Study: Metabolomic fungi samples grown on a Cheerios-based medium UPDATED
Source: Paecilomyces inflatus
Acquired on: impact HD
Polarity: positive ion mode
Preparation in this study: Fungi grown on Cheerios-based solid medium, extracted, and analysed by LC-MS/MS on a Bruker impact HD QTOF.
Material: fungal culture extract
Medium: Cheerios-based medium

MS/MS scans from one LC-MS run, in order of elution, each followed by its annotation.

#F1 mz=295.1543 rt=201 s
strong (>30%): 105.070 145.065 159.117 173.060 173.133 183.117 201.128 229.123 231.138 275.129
Likely formula C16H22O5 ([M+H]+, ion C16H23O5+). Estimated probability 0.92.
Possible structures for C16H22O5 [M+H]+ (probability): Oidiolactone F, CC1(C(=O)O)CCCC2(C)C1CC=C1COC(=O)CC12O 7%; Oidiolactone e, CC1(C(=O)O)CCCC2(C)C3CC(=O)OCC3(O)C=CC12 5%; other 88%
Peaks: 105.070 = C8H9+ (loss of C8H14O5); 145.065 = C10H9O+ (loss of C6H14O4); 159.117 = C12H15+ (loss of C4H8O5); 173.133 = C13H17+ (loss of C3H6O5); 183.117 = C14H15+ (loss of C2H8O5); 201.128 = C14H17O+ (loss of C2H6O4); 229.123 = C15H17O2+ (loss of CH6O3); 231.138 = C15H19O2+ (loss of CH2O2 + H2O)

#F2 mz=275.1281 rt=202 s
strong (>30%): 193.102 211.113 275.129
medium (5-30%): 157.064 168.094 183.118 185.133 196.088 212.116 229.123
Ion formula C16H19O4+; adduct and structure open. Estimated probability 0.99. Co-elutes with F1, which gives this ion as a fragment: possibly formed in the source.
Peaks: 157.064 = C11H9O+ (loss of C5H10O3); 168.094 = C13H12+•; 183.118 = C14H15+ (loss of C2H4O4); 185.133 = C14H17+ (loss of C2H2O4); 193.102 = C15H13+ (loss of CH6O4); 196.088 = C14H12O+•; 211.113 = C15H15O+ (loss of CH2O2 + H2O); 229.123 = C15H17O2+ (loss of CH2O2); 275.129 = precursor

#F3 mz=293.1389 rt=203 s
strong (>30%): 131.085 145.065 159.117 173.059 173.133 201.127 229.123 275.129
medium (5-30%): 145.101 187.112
Likely formula C16H20O5 ([M+H]+, ion C16H21O5+). Estimated probability 0.91.
Possible structures for C16H20O5 [M+H]+ (probability): CC12CCCC3(C)C1C(C=C1COC(=O)CC13O)OC2=O 7%; CC1(C(=O)O)CCCC2(C)C3=CC(=O)OCC34OC4CC12 4%; Botryosphaerin G, CC12CCCC3(C)C1C(OC2=O)C1OC12COC(=O)CC32 3%; other 86%
Peaks: 131.085 = C10H11+ (loss of C6H10O5); 145.065 = C10H9O+ (loss of C6H12O4); 145.101 = C11H13+ (loss of C5H8O5); 159.117 = C12H15+ (loss of C4H6O5); 173.059 = C11H9O2+ (loss of C5H12O3); 173.133 = C13H17+ (loss of C3H4O5); 187.112 = C13H15O+ (loss of C3H6O4); 201.127 = C14H17O+ (loss of C2H4O4); 229.123 = C15H17O2+ (loss of CH2O2 + H2O); 275.129 = C16H19O4+ (loss of H2O)

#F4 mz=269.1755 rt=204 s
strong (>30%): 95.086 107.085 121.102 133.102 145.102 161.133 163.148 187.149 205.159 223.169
Ion formula C15H25O4+; adduct and structure open. Estimated probability 0.99.
Peaks: 95.086 = C7H11+ (loss of C8H14O4); 107.085 = C8H11+ (loss of C7H14O4); 121.102 = C9H13+ (loss of C6H12O4); 133.102 = C10H13+ (loss of C5H12O4); 145.102 = C11H13+ (loss of C4H12O4); 161.133 = C12H17+ (loss of C3H8O4); 163.148 = C12H19+ (loss of C3H6O4); 187.149 = C14H19+ (loss of CH6O4); 205.159 = C14H21O+ (loss of CH2O2 + H2O); 223.169 = C14H23O2+ (loss of CH2O2)

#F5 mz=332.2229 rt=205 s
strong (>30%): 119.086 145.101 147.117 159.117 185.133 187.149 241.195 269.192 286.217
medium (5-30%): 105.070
Ion formula C20H30NO3+; adduct and structure open. Estimated probability 1.00.
Peaks: 105.070 = C8H9+; 119.086 = C9H11+; 145.101 = C11H13+ (loss of C9H17NO3); 147.117 = C11H15+ (loss of C9H15NO3); 159.117 = C12H15+ (loss of C8H15NO3); 185.133 = C14H17+ (loss of C6H13NO3); 187.149 = C14H19+ (loss of C6H11NO3); 241.195 = C18H25+ (loss of C2H5NO3); 269.192 = C19H25O+ (loss of CH5NO2); 286.217 = C19H28NO+ (loss of CH2O2)
